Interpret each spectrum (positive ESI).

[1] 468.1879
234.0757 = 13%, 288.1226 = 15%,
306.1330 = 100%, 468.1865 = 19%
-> Composition C22H30NO10+; not identified further. Class: Quinolines and derivatives. (p = 0.98). Retention 1.9 min.
Peak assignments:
- 234.0757: C12H12NO4+
- 288.1226: C16H18NO4+ (loss of C6H12O6)
- 306.1330: C16H20NO5+ (loss of C6H10O5)
- 468.1865: precursor

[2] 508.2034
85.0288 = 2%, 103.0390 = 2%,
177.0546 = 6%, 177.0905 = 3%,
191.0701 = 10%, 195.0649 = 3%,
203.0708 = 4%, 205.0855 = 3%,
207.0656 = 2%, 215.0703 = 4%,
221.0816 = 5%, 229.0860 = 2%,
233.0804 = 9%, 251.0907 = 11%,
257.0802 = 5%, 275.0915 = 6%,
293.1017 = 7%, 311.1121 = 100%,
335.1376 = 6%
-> Likely formula C21H30O13 ([M+NH4]+, ion C21H34NO13+). (p = 0.97). Retention 3.2 min.
Peak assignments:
- 177.0546: C10H9O3+
- 191.0701: C11H11O3+
- 221.0816: C12H13O4+
- 233.0804: C13H13O4+
- 251.0907: C13H15O5+
- 257.0802: C15H13O4+
- 275.0915: C15H15O5+
- 311.1121: C15H19O7+ (loss of C6H15NO6)

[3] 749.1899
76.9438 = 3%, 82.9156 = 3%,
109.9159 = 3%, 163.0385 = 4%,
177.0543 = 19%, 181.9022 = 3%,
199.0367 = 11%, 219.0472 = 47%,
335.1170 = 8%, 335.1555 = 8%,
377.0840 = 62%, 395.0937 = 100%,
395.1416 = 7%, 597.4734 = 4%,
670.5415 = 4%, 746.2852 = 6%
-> Likely formula C32H38O19 ([M+Na]+, ion C32H38NaO19+). (p = 0.95). Retention 3.7 min.
Peak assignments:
- 177.0543: C10H9O3+
- 199.0367: C10H8NaO3+
- 219.0472: C6H12NaO7+
- 335.1170: C10H23O12+
- 377.0840: C16H18NaO9+

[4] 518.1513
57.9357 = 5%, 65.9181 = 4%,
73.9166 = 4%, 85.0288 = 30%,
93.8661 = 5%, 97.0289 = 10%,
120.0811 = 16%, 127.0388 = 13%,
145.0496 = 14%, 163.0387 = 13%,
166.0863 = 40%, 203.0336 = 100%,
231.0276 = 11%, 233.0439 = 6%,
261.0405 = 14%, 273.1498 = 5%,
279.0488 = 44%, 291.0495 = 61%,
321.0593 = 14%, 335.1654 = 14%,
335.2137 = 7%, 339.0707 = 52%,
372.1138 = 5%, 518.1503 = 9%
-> Composition C21H28NO14+; not identified further. (p = 0.99). Retention 2.1 min.
Peak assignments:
- 85.0288: C4H5O2+
- 97.0289: C5H5O2+
- 127.0388: C6H7O3+
- 145.0496: C6H9O4+
- 163.0387: C9H7O3+
- 166.0863: C9H12NO2+
- 203.0336: C11H7O4+
- 233.0439: C12H9O5+
- 261.0405: C13H9O6+
- 273.1498: C17H21O3+
- 279.0488: C13H11O7+
- 291.0495: C14H11O7+
- 321.0593: C15H13O8+ (loss of C6H15NO6)
- 339.0707: C15H15O9+ (loss of C6H13NO5)
- 372.1138: C12H22NO12+ (loss of C9H6O2)
- 518.1503: precursor

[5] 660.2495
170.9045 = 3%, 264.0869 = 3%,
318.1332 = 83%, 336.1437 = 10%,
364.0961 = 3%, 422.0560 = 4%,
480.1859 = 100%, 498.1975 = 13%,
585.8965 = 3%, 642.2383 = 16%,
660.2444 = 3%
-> Best ion formula, uncertain: C29H42NO16+. (p = 0.85). Retention 3.6 min.
Peak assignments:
- 318.1332: C17H20NO5+
- 336.1437: C17H22NO6+
- 480.1859: C23H30NO10+ (loss of C6H12O6)
- 498.1975: C23H32NO11+ (loss of C6H10O5)
- 642.2383: C29H40NO15+ (loss of H2O)
- 660.2444: precursor

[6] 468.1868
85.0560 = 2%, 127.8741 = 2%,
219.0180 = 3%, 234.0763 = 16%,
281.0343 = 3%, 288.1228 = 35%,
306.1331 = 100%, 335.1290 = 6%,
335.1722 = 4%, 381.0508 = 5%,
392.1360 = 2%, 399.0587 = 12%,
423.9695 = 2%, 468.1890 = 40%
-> Composition C22H30NO10+; not identified further. Class: Quinolines and derivatives. (p = 0.98). Retention 3.2 min.
Peak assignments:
- 234.0763: C12H12NO4+
- 288.1228: C16H18NO4+ (loss of C6H12O6)
- 306.1331: C16H20NO5+ (loss of C6H10O5)
- 335.1290: C21H19O4+ (loss of CH11NO6)
- 468.1890: precursor

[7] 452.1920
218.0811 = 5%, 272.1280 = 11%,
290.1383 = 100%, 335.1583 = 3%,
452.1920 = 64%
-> Likely formula C22H29NO9 ([M+H]+, ion C22H30NO9+). (p = 0.93). Retention 3.3 min.
Peak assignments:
- 218.0811: C12H12NO3+
- 272.1280: C16H18NO3+ (loss of C6H12O6)
- 290.1383: C16H20NO4+ (loss of C6H10O5)
- 452.1920: precursor

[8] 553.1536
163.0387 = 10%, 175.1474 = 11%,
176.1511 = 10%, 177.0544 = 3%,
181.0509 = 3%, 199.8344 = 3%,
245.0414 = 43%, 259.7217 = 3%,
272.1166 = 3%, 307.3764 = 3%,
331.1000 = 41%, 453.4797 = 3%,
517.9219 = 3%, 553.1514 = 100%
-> Likely formula C23H30O14 ([M+Na]+, ion C23H30NaO14+). (p = 0.97). Retention 3.7 min.
Peak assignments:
- 163.0387: C9H7O3+
- 175.1474: C13H19+
- 177.0544: C10H9O3+
- 245.0414: C11H10NaO5+
- 331.1000: C12H20NaO9+
- 553.1514: precursor
Structure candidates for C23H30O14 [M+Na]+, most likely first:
- COc1cc2ccc(=O)oc2c(OC2OC(COC3OC(C)C(O)C(O)C3O)C(O)C(O)C2O)c1OC, p=13%
- 2-methylchromone glycoside 1, COc1c(OC2OC(COC3OC(C)C(O)C(O)C3O)C(O)C(O)C2O)cc2oc(C)cc(=O)c2c1O, p=5%
- COc1cc2ccc(=O)oc2c(OC)c1OC1OC(COC2OC(C)C(O)C(O)C2O)C(O)C(O)C1O (in silico), p=3%
- none of these, p=79%

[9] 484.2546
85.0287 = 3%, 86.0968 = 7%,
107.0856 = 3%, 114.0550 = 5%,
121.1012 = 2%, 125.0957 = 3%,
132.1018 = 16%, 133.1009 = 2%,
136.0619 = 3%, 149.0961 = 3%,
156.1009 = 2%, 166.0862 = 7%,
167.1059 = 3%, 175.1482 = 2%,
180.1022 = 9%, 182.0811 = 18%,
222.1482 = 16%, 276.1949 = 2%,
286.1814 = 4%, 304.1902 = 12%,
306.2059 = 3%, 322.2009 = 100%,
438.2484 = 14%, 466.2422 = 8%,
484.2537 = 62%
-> Composition C24H38NO9+; not identified further. (p = 0.98). Retention 2.3 min.
Peak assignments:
- 86.0968: C5H12N+
- 114.0550: C5H8NO2+
- 132.1018: C6H14NO2+
- 166.0862: C9H12NO2+
- 180.1022: C10H14NO2+
- 182.0811: C9H12NO3+
- 222.1482: C13H20NO2+
- 286.1814: C18H24NO2+ (loss of C6H14O7)
- 304.1902: C18H26NO3+ (loss of C6H12O6)
- 322.2009: C18H28NO4+ (loss of C6H10O5)
- 438.2484: C23H36NO7+ (loss of CH2O2)
- 466.2422: C24H36NO8+ (loss of H2O)
- 484.2537: precursor

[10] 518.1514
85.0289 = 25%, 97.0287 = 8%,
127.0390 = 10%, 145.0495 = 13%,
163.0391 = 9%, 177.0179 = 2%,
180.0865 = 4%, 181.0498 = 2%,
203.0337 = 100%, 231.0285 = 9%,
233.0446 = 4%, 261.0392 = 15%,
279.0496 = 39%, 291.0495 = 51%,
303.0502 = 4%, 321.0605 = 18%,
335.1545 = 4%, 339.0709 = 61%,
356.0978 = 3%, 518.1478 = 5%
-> Likely formula C21H24O14 ([M+NH4]+, ion C21H28NO14+). (p = 0.99). Retention 3.3 min.
Peak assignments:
- 85.0289: C4H5O2+
- 97.0287: C5H5O2+
- 127.0390: C6H7O3+
- 145.0495: C6H9O4+
- 163.0391: C9H7O3+
- 203.0337: C11H7O4+
- 231.0285: C12H7O5+
- 233.0446: C12H9O5+
- 261.0392: C13H9O6+
- 279.0496: C13H11O7+
- 291.0495: C14H11O7+
- 321.0605: C15H13O8+ (loss of C6H15NO6)
- 339.0709: C15H15O9+ (loss of C6H13NO5)
- 518.1478: precursor

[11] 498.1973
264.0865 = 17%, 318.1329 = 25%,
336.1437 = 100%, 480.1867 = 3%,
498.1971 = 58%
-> Likely formula C23H31NO11 ([M+H]+, ion C23H32NO11+). (p = 0.85). Retention 3.5 min.
Peak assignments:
- 264.0865: C13H14NO5+
- 318.1329: C17H20NO5+ (loss of C6H12O6)
- 336.1437: C17H22NO6+ (loss of C6H10O5)
- 498.1971: precursor

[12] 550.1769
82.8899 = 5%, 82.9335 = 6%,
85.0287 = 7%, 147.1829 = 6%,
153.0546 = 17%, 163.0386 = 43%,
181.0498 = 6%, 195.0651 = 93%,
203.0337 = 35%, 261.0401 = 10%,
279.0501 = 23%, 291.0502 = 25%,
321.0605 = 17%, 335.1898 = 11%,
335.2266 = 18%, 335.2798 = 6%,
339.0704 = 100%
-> Likely formula C22H28O15 ([M+NH4]+, ion C22H32NO15+). (p = 0.98). Retention 2.0 min.
Peak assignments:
- 85.0287: C4H5O2+
- 153.0546: C8H9O3+
- 163.0386: C9H7O3+
- 181.0498: C9H9O4+
- 195.0651: C10H11O4+
- 203.0337: C11H7O4+
- 261.0401: C13H9O6+
- 279.0501: C13H11O7+
- 291.0502: C14H11O7+
- 339.0704: C15H15O9+

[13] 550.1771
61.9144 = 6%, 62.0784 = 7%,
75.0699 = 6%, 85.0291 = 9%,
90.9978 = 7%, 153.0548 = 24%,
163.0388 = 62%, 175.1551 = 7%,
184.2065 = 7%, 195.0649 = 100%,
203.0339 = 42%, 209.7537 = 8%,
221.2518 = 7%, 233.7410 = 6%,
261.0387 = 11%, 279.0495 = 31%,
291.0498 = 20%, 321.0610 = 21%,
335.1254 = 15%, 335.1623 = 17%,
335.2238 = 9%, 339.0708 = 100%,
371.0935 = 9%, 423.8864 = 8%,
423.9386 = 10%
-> Likely formula C22H28O15 ([M+NH4]+, ion C22H32NO15+). (p = 0.96). Retention 3.1 min.
Peak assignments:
- 85.0291: C4H5O2+
- 153.0548: C8H9O3+
- 163.0388: C9H7O3+
- 184.2065: C12H26N+
- 195.0649: C10H11O4+
- 203.0339: C11H7O4+
- 261.0387: C13H9O6+
- 279.0495: C13H11O7+
- 291.0498: C14H11O7+
- 339.0708: C15H15O9+

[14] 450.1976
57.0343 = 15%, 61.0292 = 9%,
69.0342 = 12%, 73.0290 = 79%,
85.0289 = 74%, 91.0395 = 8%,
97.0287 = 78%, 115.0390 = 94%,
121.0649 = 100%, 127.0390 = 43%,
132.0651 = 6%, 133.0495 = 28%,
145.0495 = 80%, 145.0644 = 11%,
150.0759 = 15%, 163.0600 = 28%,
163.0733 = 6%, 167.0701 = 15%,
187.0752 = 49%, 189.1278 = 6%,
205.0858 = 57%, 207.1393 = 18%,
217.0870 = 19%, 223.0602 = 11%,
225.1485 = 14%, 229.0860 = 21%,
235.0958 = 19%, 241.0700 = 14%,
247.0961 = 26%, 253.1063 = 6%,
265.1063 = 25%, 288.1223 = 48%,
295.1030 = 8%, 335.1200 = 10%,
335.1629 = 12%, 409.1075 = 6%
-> Composition C19H32NO11+; not identified further. Class: Organooxygen compounds. (p = 1.00). Retention 3.4 min.
Peak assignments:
- 57.0343: C3H5O+
- 61.0292: C2H5O2+
- 69.0342: C4H5O+
- 73.0290: C3H5O2+
- 85.0289: C4H5O2+
- 91.0395: C3H7O3+
- 97.0287: C5H5O2+
- 115.0390: C5H7O3+
- 121.0649: C8H9O+
- 127.0390: C6H7O3+
- 133.0495: C5H9O4+
- 145.0495: C6H9O4+
- 145.0644: C10H9O+
- 150.0759: C5H12NO4+
- 163.0600: C6H11O5+
- 167.0701: C9H11O3+
- 187.0752: C12H11O2+
- 189.1278: C13H17O+
- 205.0858: C12H13O3+
- 207.1393: C13H19O2+
- 217.0870: C13H13O3+
- 223.0602: C11H11O5+
- 225.1485: C13H21O3+
- 229.0860: C14H13O3+
- 235.0958: C13H15O4+
- 241.0700: C11H13O6+
- 247.0961: C14H15O4+
- 253.1063: C13H17O5+ (loss of C6H15NO6)
- 288.1223: C16H18NO4+ (loss of C3H14O7)
- 295.1030: C11H19O9+ (loss of C8H13NO2)
- 335.1200: C13H21NO9+•

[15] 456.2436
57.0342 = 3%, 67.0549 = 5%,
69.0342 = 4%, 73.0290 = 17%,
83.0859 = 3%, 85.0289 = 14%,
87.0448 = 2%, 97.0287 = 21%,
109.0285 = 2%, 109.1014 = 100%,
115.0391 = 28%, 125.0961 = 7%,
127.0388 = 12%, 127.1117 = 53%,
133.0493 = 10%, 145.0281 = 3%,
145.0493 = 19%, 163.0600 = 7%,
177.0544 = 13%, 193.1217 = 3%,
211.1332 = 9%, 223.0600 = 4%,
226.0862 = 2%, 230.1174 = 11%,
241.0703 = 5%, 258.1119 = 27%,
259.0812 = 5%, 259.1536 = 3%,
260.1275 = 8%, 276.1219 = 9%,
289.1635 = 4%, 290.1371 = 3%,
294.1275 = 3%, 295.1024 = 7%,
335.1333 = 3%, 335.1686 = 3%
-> Likely formula C19H34O11 ([M+NH4]+, ion C19H38NO11+). Class: Fatty Acyls. (p = 0.95). Retention 3.6 min.
Peak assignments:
- 67.0549: C5H7+
- 69.0342: C4H5O+
- 73.0290: C3H5O2+
- 85.0289: C4H5O2+
- 97.0287: C5H5O2+
- 109.1014: C8H13+
- 115.0391: C5H7O3+
- 125.0961: C8H13O+
- 127.0388: C6H7O3+
- 127.1117: C8H15O+
- 133.0493: C5H9O4+
- 145.0493: C6H9O4+
- 163.0600: C6H11O5+
- 177.0544: C10H9O3+
- 211.1332: C12H19O3+
- 223.0600: C11H11O5+
- 230.1174: C14H16NO2+
- 241.0703: C11H13O6+
- 295.1024: C11H19O9+ (loss of C8H19NO2)

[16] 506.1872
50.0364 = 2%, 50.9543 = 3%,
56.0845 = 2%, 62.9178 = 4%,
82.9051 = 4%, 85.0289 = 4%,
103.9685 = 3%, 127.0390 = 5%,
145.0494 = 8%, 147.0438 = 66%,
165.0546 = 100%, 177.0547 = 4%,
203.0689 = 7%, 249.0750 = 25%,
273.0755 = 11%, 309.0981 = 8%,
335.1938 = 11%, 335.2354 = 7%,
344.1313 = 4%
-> Likely formula C21H28O13 ([M+NH4]+, ion C21H32NO13+). (p = 0.97). Retention 2.9 min.
Peak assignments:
- 85.0289: C4H5O2+
- 127.0390: C6H7O3+
- 145.0494: C6H9O4+
- 147.0438: C9H7O2+
- 165.0546: C9H9O3+
- 249.0750: C13H13O5+
- 273.0755: C15H13O5+
- 309.0981: C15H17O7+ (loss of C6H15NO6)

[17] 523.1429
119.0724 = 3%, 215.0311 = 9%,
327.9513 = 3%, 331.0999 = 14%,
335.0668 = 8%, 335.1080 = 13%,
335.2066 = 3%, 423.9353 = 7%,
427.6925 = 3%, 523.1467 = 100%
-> Unassigned. Retention 2.1 min.

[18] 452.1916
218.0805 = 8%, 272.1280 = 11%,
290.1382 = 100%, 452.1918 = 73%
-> Likely formula C22H29NO9 ([M+H]+, ion C22H30NO9+). (p = 0.93). Retention 2.0 min.
Peak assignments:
- 218.0805: C12H12NO3+
- 272.1280: C16H18NO3+ (loss of C6H12O6)
- 290.1382: C16H20NO4+ (loss of C6H10O5)
- 452.1918: precursor

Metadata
Species: Ptelea trifoliata
Acquired on: Orbitrap Fusion
Material: leaf
Setting: botanical garden, adult live plants
Dataset: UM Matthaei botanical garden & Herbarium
